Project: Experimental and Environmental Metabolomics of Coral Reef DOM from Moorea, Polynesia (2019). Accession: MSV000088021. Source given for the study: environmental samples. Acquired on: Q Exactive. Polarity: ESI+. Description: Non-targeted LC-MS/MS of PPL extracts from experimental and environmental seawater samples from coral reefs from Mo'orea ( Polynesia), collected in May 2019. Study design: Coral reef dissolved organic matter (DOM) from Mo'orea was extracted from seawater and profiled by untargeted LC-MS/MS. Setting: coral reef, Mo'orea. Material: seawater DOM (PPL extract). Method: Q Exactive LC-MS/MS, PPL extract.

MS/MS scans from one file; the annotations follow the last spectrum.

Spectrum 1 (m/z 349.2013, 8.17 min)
very strong: 331.191 [C20H27O4+ loss of H2O]; 349.201 [C20H29O5+ precursor] | strong: 95.086 [C7H11+]; 107.086 [C8H11+]; 109.065 [C7H9O+]; 123.081 [C8H11O+]; 151.076 [C9H11O2+ loss of C11H18O3]; 239.180 [C18H23+ loss of C2H6O5]; 241.195 [C18H25+ loss of C2H4O5]; 285.185 [C19H25O2+ loss of CH2O2 + H2O]; 303.196 [C19H27O3+ loss of CH2O2]; 313.180 [C20H25O3+ loss of 2 H2O] | medium: 81.070 [C6H9+]; 93.070 [C7H9+]; 95.049 [C6H7O+]; 105.070 [C8H9+]; 109.101 [C8H13+]; 111.081 [C7H11O+]; 119.086 [C9H11+]; 121.101 [C9H13+]; 133.102 [C10H13+]; 135.081 [C9H11O+]; 145.101 [C11H13+]; 147.081 [C10H11O+]; 157.101 [C12H13+ loss of C8H16O5]; 159.117 [C12H15+ loss of C8H14O5]; 161.096 [C11H13O+ loss of C9H16O4]; 163.112 [C11H15O+ loss of C9H14O4]; 171.117 [C13H15+ loss of C7H14O5]; 175.112 [C12H15O+ loss of C8H14O4]; 183.117 [C14H15+ loss of C6H14O5]; 185.133 [C14H17+ loss of C6H12O5]; 197.133 [C15H17+ loss of C5H12O5]; 199.148 [C15H19+ loss of C5H10O5]; 243.137 [C16H19O2+ loss of C4H10O3]; 271.169 [C18H23O2+ loss of C2H6O3]
Spectrum 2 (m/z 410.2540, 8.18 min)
very strong: 347.186 [C20H27O5+ loss of C2H9NO]; 375.180; 393.190; 410.254 [C22H36NO6+ precursor] | strong: 81.070 [C6H9+]; 85.065 [C5H9O+]; 93.070 [C7H9+]; 95.086 [C7H11+]; 101.060 [C5H9O2+]; 107.086 [C8H11+]; 109.065 [C7H9O+]; 109.101 [C8H13+]; 121.101 [C9H13+]; 123.081 [C8H11O+]; 133.101 [C10H13+]; 137.096 [C9H13O+]; 145.101 [C11H13+]; 149.097 [C10H13O+]; 149.133 [C11H17+]; 157.102 [C12H13+]; 161.096 [C11H13O+]; 185.132 [C14H17+]; 187.112 [C13H15O+]; 227.144; 297.185 [C20H25O2+ loss of C2H11NO4]; 315.159 [C19H23O4+ loss of C3H13NO2]; 315.196 [C20H27O3+ loss of C2H9NO3]; 329.175 [C20H25O4+ loss of C2H11NO2]; 329.211 [C21H29O3+ loss of CH7NO3]; 333.170 [C19H25O5+ loss of C3H11NO]; 333.208; 357.170; 357.206 [C22H29O4+ loss of 2 H2O + NH3]; 359.030; 361.165; 375.218 [C22H31O5+ loss of H2O + NH3]
Spectrum 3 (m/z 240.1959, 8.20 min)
very strong: 240.196 [C14H26NO2+ precursor] | strong: 95.086 [C7H11+ loss of C7H15NO2]; 194.190 [C13H24N+ loss of CH2O2] | medium: 79.054 [C6H7+ loss of C8H19NO2]; 81.070 [C6H9+ loss of C8H17NO2]; 83.086 [C6H11+ loss of C8H15NO2]; 93.070 [C7H9+ loss of C7H17NO2]; 97.101 [C7H13+ loss of C7H13NO2]; 105.034 [C7H5O+ loss of C7H21NO]; 106.031; 107.086 [C8H11+ loss of C6H15NO2]; 109.101 [C8H13+ loss of C6H13NO2]; 121.101 [C9H13+ loss of C5H13NO2]; 124.112 [C8H14N+ loss of C6H12O2]; 135.026; 135.117 [C10H15+ loss of C4H11NO2]; 138.128 [C9H16N+ loss of C5H10O2]; 152.143 [C10H18N+ loss of C4H8O2]; 164.079; 177.164 [C13H21+ loss of CH5NO2]; 187.148 [C14H19+ loss of 2 H2O + NH3]; 195.174 [C13H23O+ loss of CH3NO]; 204.175 [C14H22N+ loss of 2 H2O]; 205.159 [C14H21O+ loss of H2O + NH3]; 212.201 [C13H26NO+ loss of CO]; 222.185 [C14H24NO+ loss of H2O]; 223.169 [C14H23O2+ loss of NH3] | weak: 91.054 [C7H7+ loss of C7H19NO2]; 97.065 [C6H9O+ loss of C8H17NO]; 100.076 [C5H10NO+ loss of C9H16O]; 110.097 [C7H12N+ loss of C7H14O2]; 111.081 [C7H11O+ loss of C7H15NO]; 111.117 [C8H15+ loss of C6H11NO2]; 125.096 [C8H13O+ loss of C6H13NO]; 145.101 [C11H13+ loss of C3H13NO2]; 223.134
Spectrum 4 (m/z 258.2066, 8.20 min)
very strong: 240.196 [C14H26NO2+ loss of H2O] | medium: 81.070 [C6H9+ loss of C8H19NO3]; 95.086 [C7H11+ loss of C7H17NO3]; 121.101 [C9H13+ loss of C5H15NO3]; 177.164 [C13H21+ loss of CH7NO3]; 194.190 [C13H24N+ loss of CH2O2 + H2O]; 212.201 [C13H26NO+ loss of CH2O2]; 222.185 [C14H24NO+ loss of 2 H2O] | weak: 83.086 [C6H11+ loss of C8H17NO3]; 97.101 [C7H13+ loss of C7H15NO3]; 107.086 [C8H11+ loss of C6H17NO3]; 109.101 [C8H13+ loss of C6H15NO3]; 135.117 [C10H15+ loss of C4H13NO3]; 138.128 [C9H16N+ loss of C5H12O3]; 195.174 [C13H23O+ loss of CH5NO2]
Spectrum 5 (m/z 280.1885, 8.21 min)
very strong: 280.189 [C14H27NNaO3+ precursor] | strong: 157.122 [C9H17O2+ loss of C5H10NNaO]; 203.107; 245.116 | medium: 95.086 [C7H11+ loss of C7H16NNaO3]; 101.060 [C5H9O2+ loss of C9H18NNaO]; 107.086 [C8H11+ loss of C6H16NNaO3]; 115.076 [C6H11O2+ loss of C8H16NNaO]; 119.086 [C9H11+ loss of C5H16NNaO3]; 121.101 [C9H13+ loss of C5H14NNaO3]; 123.080 [C8H11O+ loss of C6H16NNaO2]; 126.091 [C7H12NO+ loss of C7H15NaO2]; 133.100 [C10H13+ loss of C4H14NNaO3]; 137.096 [C9H13O+ loss of C5H14NNaO2]; 138.092 [C8H12NO+ loss of C6H15NaO2]; 151.076 [C9H11O2+ loss of C5H16NNaO]; 171.117 [C13H15+ loss of CH12NNaO3]; 173.132 [C13H17+ loss of CH10NNaO3]; 173.154 [C10H21O2+ loss of C4H6NNaO]; 175.112 [C12H15O+ loss of C2H12NNaO2]; 189.091; 199.149; 209.154 [C13H21O2+ loss of CH6NNaO]; 217.123; 217.158; 227.107; 227.143; 235.170; 245.155; 249.207; 262.150; 262.183; 263.128; 263.164 | weak: 115.112 [C7H15O+ loss of C7H12NNaO2]; 135.081 [C9H11O+ loss of C5H16NNaO2]
Spectrum 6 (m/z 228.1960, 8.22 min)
very strong: 95.086 [C7H11+ loss of C6H15NO2]; 109.101 [C8H13+ loss of C5H13NO2]; 175.148 [C13H19+ loss of 2 H2O + NH3] | strong: 81.070 [C6H9+ loss of C7H17NO2]; 83.086 [C6H11+ loss of C7H15NO2]; 97.101 [C7H13+ loss of C6H13NO2]; 193.159 [C13H21O+ loss of H2O + NH3] | medium: 79.054 [C6H7+ loss of C7H19NO2]; 85.065 [C5H9O+ loss of C8H17NO]; 91.054 [C7H7+ loss of C6H19NO2]; 93.070 [C7H9+ loss of C6H17NO2]; 97.065 [C6H9O+ loss of C7H17NO]; 105.070 [C8H9+ loss of C5H17NO2]; 107.086 [C8H11+ loss of C5H15NO2]; 111.080 [C7H11O+ loss of C6H15NO]; 119.086 [C9H11+ loss of C4H15NO2]; 121.101 [C9H13+ loss of C4H13NO2]; 123.117 [C9H15+ loss of C4H11NO2]; 133.101 [C10H13+ loss of C3H13NO2]; 135.117 [C10H15+ loss of C3H11NO2]; 137.096; 147.117 [C11H15+ loss of C2H11NO2]; 149.133 [C11H17+ loss of C2H9NO2]; 151.148 [C11H19+ loss of C2H7NO2]; 211.169 [C13H23O2+ loss of NH3]; 228.196 [C13H26NO2+ precursor] | weak: 111.117 [C8H15+ loss of C5H11NO2]; 123.080 [C8H11O+ loss of C5H15NO]; 129.091 [C7H13O2+ loss of C6H13N]; 151.112 [C10H15O+ loss of C3H11NO]; 155.007
Spectrum 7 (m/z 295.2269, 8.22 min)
very strong: 107.086 [C8H11+ loss of C10H20O3]; 277.217 [C18H29O2+ loss of H2O]; 295.227 [C18H31O3+ precursor] | strong: 81.070 [C6H9+]; 93.070 [C7H9+]; 95.049 [C6H7O+]; 95.086 [C7H11+]; 99.044 [C5H7O2+ loss of C13H24O]; 105.070 [C8H9+ loss of C10H22O3]; 121.101 [C9H13+ loss of C9H18O3]; 149.096 [C10H13O+ loss of C8H18O2]; 151.112 [C10H15O+ loss of C8H16O2] | medium: 79.054 [C6H7+]; 91.054 [C7H7+]; 97.065 [C6H9O+ loss of C12H22O2]; 99.081 [C6H11O+ loss of C12H20O2]; 109.065 [C7H9O+ loss of C11H22O2]; 109.101 [C8H13+ loss of C10H18O3]; 111.081 [C7H11O+ loss of C11H20O2]; 119.086 [C9H11+ loss of C9H20O3]; 122.109; 123.081 [C8H11O+ loss of C10H20O2]; 125.096 [C8H13O+ loss of C10H18O2]; 131.086 [C10H11+ loss of C8H20O3]; 133.101 [C10H13+ loss of C8H18O3]; 135.080 [C9H11O+ loss of C9H20O2]; 135.117 [C10H15+ loss of C8H16O3]; 137.096 [C9H13O+ loss of C9H18O2]; 145.101 [C11H13+ loss of C7H18O3]; 147.117 [C11H15+ loss of C7H16O3]; 161.133 [C12H17+ loss of C6H14O3]; 163.112 [C11H15O+ loss of C7H16O2]; 171.117; 173.133; 277.145; 277.181
Spectrum 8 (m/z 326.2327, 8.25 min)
very strong: 154.123 [C9H16NO+ loss of C9H16O3]; 172.133 [C9H18NO2+ loss of C9H14O2] | strong: 81.070 [C6H9+]; 93.070 [C7H9+]; 95.086 [C7H11+]; 107.086 [C8H11+]; 121.101 [C9H13+]; 135.117 [C10H15+ loss of C8H17NO4]; 163.112 [C11H15O+ loss of C7H17NO3]; 193.026; 259.170 [C17H23O2+ loss of CH9NO2]; 276.196 [C17H26NO2+ loss of CH6O2]; 291.160 | medium: 79.055 [C6H7+]; 85.065 [C5H9O+]; 99.044 [C5H7O2+]; 99.081 [C6H11O+]; 109.101 [C8H13+]; 119.086 [C9H11+]; 133.101 [C10H13+ loss of C8H19NO4]; 145.101 [C11H13+ loss of C7H19NO4]; 157.050 [C7H9O4+ loss of C11H23N]; 170.118 [C9H16NO2+ loss of C9H16O2]; 181.123 [C11H17O2+ loss of C7H15NO2]; 193.086; 199.148 [C15H19+ loss of C3H13NO4]; 231.139; 241.160 [C17H21O+ loss of CH11NO3]; 245.154 [C16H21O2+ loss of C2H11NO2]; 263.164 [C16H23O3+ loss of C2H9NO]; 273.153; 273.184; 277.178; 291.195 [C18H27O3+ loss of H2O + NH3]; 309.134; 309.170
Spectrum 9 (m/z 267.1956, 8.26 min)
very strong: 231.175 [C16H23O+ loss of 2 H2O]; 249.185 [C16H25O2+ loss of H2O] | strong: 119.086 [C9H11+ loss of C7H16O3]; 189.164 [C14H21+ loss of C2H6O3]; 207.175 [C14H23O+ loss of C2H4O2] | medium: 81.070 [C6H9+ loss of C10H18O3]; 83.086 [C6H11+ loss of C10H16O3]; 95.086 [C7H11+ loss of C9H16O3]; 107.086 [C8H11+ loss of C8H16O3]; 109.101 [C8H13+ loss of C8H14O3]; 111.081 [C7H11O+ loss of C9H16O2]; 121.101 [C9H13+ loss of C7H14O3]; 133.101 [C10H13+ loss of C6H14O3]; 135.117 [C10H15+ loss of C6H12O3]; 147.117 [C11H15+ loss of C5H12O3]; 149.133 [C11H17+ loss of C5H10O3]; 161.133 [C12H17+ loss of C4H10O3]; 163.148 [C12H19+ loss of C4H8O3]; 165.128; 171.117 [C13H15+ loss of C3H12O3]; 173.133 [C13H17+ loss of C3H10O3]; 174.157; 175.112; 177.164 [C13H21+ loss of C3H6O3]; 189.128; 191.143; 203.180 [C15H23+ loss of CH2O2 + H2O]; 213.164 [C16H21+ loss of 3 H2O]; 221.190 [C15H25O+ loss of CH2O2]; 250.210; 267.195 [C16H27O3+ precursor] | weak: 93.070 [C7H9+ loss of C9H18O3]; 109.065; 116.115; 147.081; 177.073
Spectrum 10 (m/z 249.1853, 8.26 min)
very strong: 115.112 [C7H15O+ loss of C9H10O]; 173.154 [C10H21O2+ loss of C6H4] | strong: 117.091 [C6H13O2+ loss of C10H12]; 189.164 [C14H21+ loss of C2H4O2]; 207.175 [C14H23O+ loss of C2H2O]; 231.175 [C16H23O+ loss of H2O]; 249.185 [C16H25O2+ precursor] | medium: 83.086 [C6H11+ loss of C10H14O2]; 95.086 [C7H11+ loss of C9H14O2]; 97.101 [C7H13+ loss of C9H12O2]; 107.086 [C8H11+ loss of C8H14O2]; 109.101 [C8H13+ loss of C8H12O2]; 111.081 [C7H11O+ loss of C9H14O]; 119.086 [C9H11+ loss of C7H14O2]; 121.101 [C9H13+ loss of C7H12O2]; 133.101 [C10H13+ loss of C6H12O2]; 147.081 [C10H11O+ loss of C6H14O]; 147.117 [C11H15+ loss of C5H10O2]; 161.133 [C12H17+ loss of C4H8O2]; 163.148 [C12H19+ loss of C4H6O2]; 173.133 [C13H17+ loss of C3H8O2]; 175.112 [C12H15O+ loss of C4H10O]; 189.128 [C13H17O+ loss of C3H8O]; 191.143 [C13H19O+ loss of C3H6O]; 203.180 [C15H23+ loss of CH2O2]; 213.164 [C16H21+ loss of 2 H2O]; 231.140 | weak: 81.070 [C6H9+ loss of C10H16O2]; 93.070 [C7H9+ loss of C9H16O2]; 105.070 [C8H9+ loss of C8H16O2]; 145.101 [C11H13+ loss of C5H12O2]; 149.096 [C10H13O+ loss of C6H12O]; 171.117 [C13H15+ loss of C3H10O2]; 185.133 [C14H17+ loss of C2H8O2]; 203.143 [C14H19O+ loss of C2H6O]; 221.190 [C15H25O+ loss of CO]
Spectrum 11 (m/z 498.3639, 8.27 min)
very strong: 115.076 [C6H11O2+] | medium: 97.065 [C6H9O+]; 117.091 [C6H13O2+]; 175.133 [C9H19O3+] | weak: 173.117 [C9H17O3+]; 220.946
Spectrum 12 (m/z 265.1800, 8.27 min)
very strong: 131.086 [C10H11+ loss of C6H14O3]; 133.101 [C10H13+ loss of C6H12O3]; 173.133 [C13H17+ loss of C3H8O3]; 205.159 [C14H21O+ loss of C2H4O2]; 233.154 [C15H21O2+ loss of CH4O]; 247.170 [C16H23O2+ loss of H2O]; 265.180 [C16H25O3+ precursor] | strong: 93.070 [C7H9+ loss of C9H16O3]; 95.049 [C6H7O+ loss of C10H18O2]; 95.086 [C7H11+ loss of C9H14O3]; 105.070 [C8H9+ loss of C8H16O3]; 107.086 [C8H11+ loss of C8H14O3]; 109.065 [C7H9O+ loss of C9H16O2]; 109.101 [C8H13+ loss of C8H12O3]; 119.086 [C9H11+ loss of C7H14O3]; 121.101 [C9H13+ loss of C7H12O3]; 135.081 [C9H11O+ loss of C7H14O2]; 145.101 [C11H13+ loss of C5H12O3]; 147.117 [C11H15+ loss of C5H10O3]; 149.096 [C10H13O+ loss of C6H12O2]; 157.101; 159.117 [C12H15+ loss of C4H10O3]; 163.112 [C11H15O+ loss of C5H10O2]; 175.112 [C12H15O+ loss of C4H10O2]; 191.143 [C13H19O+ loss of C3H6O2]; 205.123 [C13H17O2+ loss of C3H8O]; 215.143 [C15H19O+ loss of CH6O2]; 219.138 [C14H19O2+ loss of C2H6O]; 247.133 | medium: 81.070 [C6H9+ loss of C10H16O3]; 99.044 [C5H7O2+ loss of C11H18O]; 123.080 [C8H11O+ loss of C8H14O2]; 177.091 [C11H13O2+ loss of C5H12O]; 187.149 [C14H19+ loss of C2H6O3]; 191.107 [C12H15O2+ loss of C4H10O]; 201.128 [C14H17O+ loss of C2H8O2]
Spectrum 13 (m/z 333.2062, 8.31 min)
very strong: 315.196 [C20H27O3+ loss of H2O]; 333.206 [C20H29O4+ precursor] | strong: 81.070 [C6H9+]; 95.086 [C7H11+]; 107.086 [C8H11+]; 109.065 [C7H9O+]; 109.101 [C8H13+]; 133.101 [C10H13+]; 145.101 [C11H13+ loss of C9H16O4]; 149.097 [C10H13O+ loss of C10H16O3]; 269.190 [C19H25O+ loss of CH2O2 + H2O]; 287.201 [C19H27O2+ loss of CH2O2]; 297.185 [C20H25O2+ loss of 2 H2O]; 315.160 | medium: 93.070 [C7H9+]; 105.070 [C8H9+]; 119.086 [C9H11+]; 121.101 [C9H13+]; 123.080 [C8H11O+]; 135.081 [C9H11O+ loss of C11H18O3]; 135.117 [C10H15+ loss of C10H14O4]; 137.096 [C9H13O+ loss of C11H16O3]; 143.086 [C11H11+ loss of C9H18O4]; 147.117 [C11H15+ loss of C9H14O4]; 151.075 [C9H11O2+ loss of C11H18O2]; 153.091 [C9H13O2+ loss of C11H16O2]; 157.102 [C12H13+ loss of C8H16O4]; 159.117 [C12H15+ loss of C8H14O4]; 161.097 [C11H13O+ loss of C9H16O3]; 163.112 [C11H15O+ loss of C9H14O3]; 171.117 [C13H15+ loss of C7H14O4]; 175.112 [C12H15O+ loss of C8H14O3]; 187.112 [C13H15O+ loss of C7H14O3]; 213.127 [C15H17O+ loss of C5H12O3]; 273.150; 287.165 [C18H23O3+ loss of C2H6O]
Spectrum 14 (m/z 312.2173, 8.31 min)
very strong: 140.107 [C8H14NO+ loss of C9H16O3] | strong: 158.118 [C8H16NO2+ loss of C9H14O2] | medium: 95.086 [C7H11+]; 97.101 [C7H13+]; 109.101 [C8H13+]
Spectrum 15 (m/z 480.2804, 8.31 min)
very strong: 99.044 [C5H7O2+] | medium: 81.070 [C6H9+]; 87.044 [C4H7O2+]; 89.060 [C4H9O2+]; 99.081 [C6H11O+]; 143.107 [C8H15O2+]; 187.133 [C10H19O3+]; 215.128 [C11H19O4+]; 259.154 [C13H23O5+]; 357.192; 480.276 [C22H42NO10+ precursor] | weak: 445.222
Spectrum 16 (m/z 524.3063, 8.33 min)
very strong: 99.044 [C5H7O2+] | medium: 81.070 [C6H9+]; 89.060 [C4H9O2+]; 99.081 [C6H11O+]; 143.107 [C8H15O2+]; 215.128 [C11H19O4+]; 259.154 [C13H23O5+] | weak: 143.070 [C7H11O3+]; 187.133 [C10H19O3+]; 401.218
Spectrum 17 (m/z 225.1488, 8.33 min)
very strong: 169.086 [C9H13O3+ loss of C4H8]; 207.138 [C13H19O2+ loss of H2O] | strong: 225.149 [C13H21O3+ precursor] | medium: 125.060 [C7H9O2+ loss of C6H12O]; 149.060; 165.128 [C11H17O+ loss of C2H4O2] | weak: 105.034 [C7H5O+ loss of C6H16O2]; 161.133 [C12H17+ loss of CH2O2 + H2O]; 180.175
Spectrum 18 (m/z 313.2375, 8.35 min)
very strong: 85.101 [C6H13+]; 113.096 [C7H13O+]; 295.227 [C18H31O3+ loss of H2O] | strong: 81.070 [C6H9+]; 93.070 [C7H9+]; 95.086 [C7H11+]; 107.086 [C8H11+]; 109.101 [C8H13+]; 121.101 [C9H13+ loss of C9H20O4]; 139.112 [C9H15O+ loss of C9H18O3]; 155.107 [C9H15O2+ loss of C9H18O2]; 165.128 [C11H17O+ loss of C7H16O3]; 183.138 [C11H19O2+ loss of C7H14O2]; 277.216 [C18H29O2+ loss of 2 H2O] | medium: 79.054 [C6H7+]; 91.054 [C7H7+]; 97.065 [C6H9O+]; 97.101 [C7H13+]; 99.080 [C6H11O+]; 105.070 [C8H9+]; 109.065 [C7H9O+]; 111.081 [C7H11O+]; 119.086 [C9H11+ loss of C9H22O4]; 123.080 [C8H11O+ loss of C10H22O3]; 125.096 [C8H13O+ loss of C10H20O3]; 133.101 [C10H13+ loss of C8H20O4]; 135.117 [C10H15+ loss of C8H18O4]; 141.127 [C9H17O+ loss of C9H16O3]; 147.117 [C11H15+ loss of C7H18O4]; 149.096 [C10H13O+ loss of C8H20O3]; 159.118 [C12H15+ loss of C6H18O4]; 167.107 [C10H15O2+ loss of C8H18O2]; 169.086 [C9H13O3+ loss of C9H20O]; 185.117 [C10H17O3+ loss of C8H16O]; 295.170; 296.258

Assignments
1 (349.2013): Ion C20H29O5+, likely [M+H]+ of C20H28O5; structure open.
2 (410.2540): Ion C22H36NO6+, likely [M+NH4]+ of C22H32O6; structure open.
3 (240.1959): The ion is C14H26NO2+.
4 (258.2066): Ion C14H28NO3+, likely [M+H]+ of C14H27NO3; structure open. Class: Fatty Acyls.
Possible structures for C14H27NO3 [M+H]+ (probability): 12% 14-amino-14-oxotetradecanoic acid, NC(=O)CCCCCCCCCCCCC(=O)O (in silico); 6% 14-amino-7-oxotetradecanoic acid, NCCCCCCCC(=O)CCCCCC(=O)O; 82% none of these
5 (280.1885): Ion C14H27NNaO3+, likely [M+Na]+ of C14H27NO3; structure open. Class: Fatty Acyls. Another ion of the same compound would help confirm this.
6 (228.1960): The ion is C13H26NO2+. Class: Fatty Acyls.
7 (295.2269): The ion is C18H31O3+.
8 (326.2327): The ion is C18H32NO4+.
9 (267.1956): Level 3: related to the [M+H-H2O]+ ion of 12,15-dihydroxy-7-methyl-8-oxabicyclo[11.3.0]hexadeca-2,10-dien-9-one, CC1CCCC=CC2CC(O)CC2C(O)C=CC(=O)O1, with +H4 (+4.0313 Da). That gives C16H27O3+. The link is tentative.
10 (249.1853): The ion is C16H25O2+.
11 (498.3639): Ion C24H52NO9+, likely [M+NH4]+ of C24H48O9; structure open.
12 (265.1800): The ion is C16H25O3+.
13 (333.2062): The ion is C20H29O4+.
14 (312.2173): The ion is C17H30NO4+.
15 (480.2804): Ion C22H42NO10+, likely [M+NH4]+ of C22H38O10; structure open.
16 (524.3063): Ion C24H46NO11+, likely [M+NH4]+ of C24H42O11; structure open.
17 (225.1488): Ion C13H21O3+, likely [M+H]+ of C13H20O3; structure open.
18 (313.2375): The ion is C18H33O4+.
Possible structures for C18H32O4 [M+H]+ (probability): 13% 10,12-dioxooctadecanoic acid, CCCCCCC(=O)CC(=O)CCCCCCCCC(=O)O; 87% none of these
